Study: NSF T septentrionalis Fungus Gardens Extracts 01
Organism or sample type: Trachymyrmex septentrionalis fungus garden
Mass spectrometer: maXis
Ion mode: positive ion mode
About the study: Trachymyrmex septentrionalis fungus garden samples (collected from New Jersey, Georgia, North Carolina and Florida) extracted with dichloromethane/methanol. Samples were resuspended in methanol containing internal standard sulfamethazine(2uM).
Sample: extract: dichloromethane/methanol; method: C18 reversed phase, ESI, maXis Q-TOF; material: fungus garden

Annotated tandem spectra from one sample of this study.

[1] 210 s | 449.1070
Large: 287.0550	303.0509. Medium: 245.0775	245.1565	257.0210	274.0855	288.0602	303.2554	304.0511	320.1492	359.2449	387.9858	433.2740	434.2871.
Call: The ion is C21H21O11+. Class: Flavonoids.
Assigned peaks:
287.0550 = C15H11O6+
303.0509 = C15H11O7+

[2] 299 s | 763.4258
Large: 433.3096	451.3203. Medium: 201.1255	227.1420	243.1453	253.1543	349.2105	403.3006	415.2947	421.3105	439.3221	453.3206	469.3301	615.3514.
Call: The ion is C41H63O13+.
Assigned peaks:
227.1420 = C16H19O+
403.3006 = C29H39O+
421.3105 = C29H41O2+
433.3096 = C30H41O2+
439.3221 = C29H43O3+
451.3203 = C30H43O3+
453.3206 = C26H45O6+
469.3301 = C30H45O4+
615.3514 = C35H51O9+

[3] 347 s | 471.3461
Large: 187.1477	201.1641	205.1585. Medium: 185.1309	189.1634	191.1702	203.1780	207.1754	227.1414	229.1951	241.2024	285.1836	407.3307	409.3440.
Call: The ion is C30H47O4+.
Ranked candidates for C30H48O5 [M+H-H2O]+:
euscaphic acid, CC1CCC2(C(=O)O)CCC3(C)C(=CCC4C5(C)CC(O)C(O)C(C)(C)C5CCC43C)C2C1(C)O 30%
none of these 70%
Assigned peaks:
187.1477 = C14H19+
189.1634 = C14H21+
201.1641 = C15H21+
205.1585 = C14H21O+
229.1951 = C17H25+
285.1836 = C19H25O2+
407.3307 = C29H43O+ loss of CH2O2 + H2O

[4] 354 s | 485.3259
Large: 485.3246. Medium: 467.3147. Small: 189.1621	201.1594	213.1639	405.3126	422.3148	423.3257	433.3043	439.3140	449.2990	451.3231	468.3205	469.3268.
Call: The ion is C30H45O5+.
Assigned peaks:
213.1639 = C16H21+
423.3257 = C29H43O2+ loss of CH2O3
467.3147 = C30H43O4+ loss of H2O
485.3246 = precursor

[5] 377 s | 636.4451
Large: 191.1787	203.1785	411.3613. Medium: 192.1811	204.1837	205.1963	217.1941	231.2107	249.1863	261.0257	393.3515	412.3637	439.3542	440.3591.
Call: [M+NH4]+ of C36H58O8: CC1(C)CCC2(C(=O)OC3OC(CO)C(O)C(O)C3O)CCC3(C)C(=CCC4C5(C)CCC(O)C(C)(C)C5CCC43C)C2C1, or an isomer much like it. Class: Prenol lipids.
Assigned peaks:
191.1787 = C14H23+
203.1785 = C15H23+
217.1941 = C16H25+
231.2107 = C17H27+
393.3515 = C29H45+
411.3613 = C29H47O+

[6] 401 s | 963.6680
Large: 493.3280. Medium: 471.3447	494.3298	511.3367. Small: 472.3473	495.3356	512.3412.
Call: The ion is C60H92NaO8+. Class: Prenol lipids.
Assigned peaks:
493.3280 = C30H46NaO4+

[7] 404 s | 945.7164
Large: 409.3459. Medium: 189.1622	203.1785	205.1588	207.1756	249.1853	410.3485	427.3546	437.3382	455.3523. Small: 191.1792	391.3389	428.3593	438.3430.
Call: The ion is C60H97O8+.
Ranked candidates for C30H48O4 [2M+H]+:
Maslinic acid, CC1(C)CCC2(C(=O)O)CCC3(C)C(=CCC4C5(C)CC(O)C(O)C(C)(C)C5CCC43C)C2C1 30%
Corosolic acid, CC1CCC2(C(=O)O)CCC3(C)C(=CCC4C5(C)CC(O)C(O)C(C)(C)C5CCC43C)C2C1C 24%
none of these 46%
Assigned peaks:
191.1792 = C14H23+
203.1785 = C15H23+
205.1588 = C14H21O+
249.1853 = C16H25O2+
409.3459 = C29H45O+
427.3546 = C29H47O2+
455.3523 = C30H47O3+

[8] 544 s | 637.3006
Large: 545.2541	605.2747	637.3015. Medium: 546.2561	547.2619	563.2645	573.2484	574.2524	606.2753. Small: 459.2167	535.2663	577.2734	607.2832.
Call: Ion C37H41N4O6+, likely [M+H]+ of C37H40N4O6; structure open. Class: Tetrapyrroles and derivatives.
Ranked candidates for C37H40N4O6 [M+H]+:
C=Cc1c(C)c2cc3[nH]c(cc4nc(c(CC(=O)OC)c5nc(cc1[nH]2)C(C)=C5C(=O)OC)C(CCC(=O)OC)C4C)c(C)c3C=C 33%
C=Cc1cc2cc3[nH]c(cc4nc(cc5nc(cc1[nH]2)C(C)=C5CCC(=O)OC)C(CCC(=O)OC)=C4C)c(C)c3CCC(=O)OC 3%
none of these 64%
Assigned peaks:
545.2541 = C34H33N4O3+ loss of C3H8O3
563.2645 = C34H35N4O4+ loss of C3H6O2
573.2484 = C35H33N4O4+ loss of C2H8O2
605.2747 = C36H37N4O5+ loss of CH4O
637.3015 = precursor

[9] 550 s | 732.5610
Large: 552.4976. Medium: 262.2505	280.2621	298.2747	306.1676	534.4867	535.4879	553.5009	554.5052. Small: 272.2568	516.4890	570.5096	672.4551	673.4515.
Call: Ion C40H78NO10+, likely [M+H]+ of C40H77NO10; structure open. Class: Sphingolipids.
Assigned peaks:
272.2568 = C16H34NO2+
280.2621 = C18H34NO+
298.2747 = C18H36NO2+
534.4867 = C34H64NO3+
535.4879 = C38H63O+
552.4976 = C34H66NO4+
570.5096 = C34H68NO5+

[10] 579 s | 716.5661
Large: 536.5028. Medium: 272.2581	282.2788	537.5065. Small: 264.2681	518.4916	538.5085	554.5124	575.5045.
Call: Ion C40H78NO9+, likely [M+H]+ of C40H77NO9; structure open.
Assigned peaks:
264.2681 = C18H34N+
272.2581 = C16H34NO2+
282.2788 = C18H36NO+
518.4916 = C34H64NO2+
536.5028 = C34H66NO3+
554.5124 = C34H68NO4+
575.5045 = C37H67O4+

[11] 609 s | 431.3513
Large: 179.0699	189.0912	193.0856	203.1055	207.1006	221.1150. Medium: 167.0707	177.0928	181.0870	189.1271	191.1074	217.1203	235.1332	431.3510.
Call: The ion is C28H47O3+.
Assigned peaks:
167.0707 = C9H11O3+
179.0699 = C10H11O3+
189.0912 = C12H13O2+
189.1271 = C13H17O+
191.1074 = C12H15O2+
193.0856 = C11H13O3+
203.1055 = C13H15O2+
207.1006 = C12H15O3+
235.1332 = C14H19O3+
431.3510 = precursor

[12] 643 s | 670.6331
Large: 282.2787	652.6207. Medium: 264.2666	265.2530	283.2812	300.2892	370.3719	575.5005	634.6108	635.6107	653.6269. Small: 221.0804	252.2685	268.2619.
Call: Ion C41H84NO5+, likely [M+H]+ of C41H83NO5; structure open.
Assigned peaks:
252.2685 = C17H34N+
265.2530 = C18H33O+
282.2787 = C18H36NO+
300.2892 = C18H38NO2+
634.6108 = C41H80NO3+ loss of 2 H2O
652.6207 = C41H82NO4+ loss of H2O
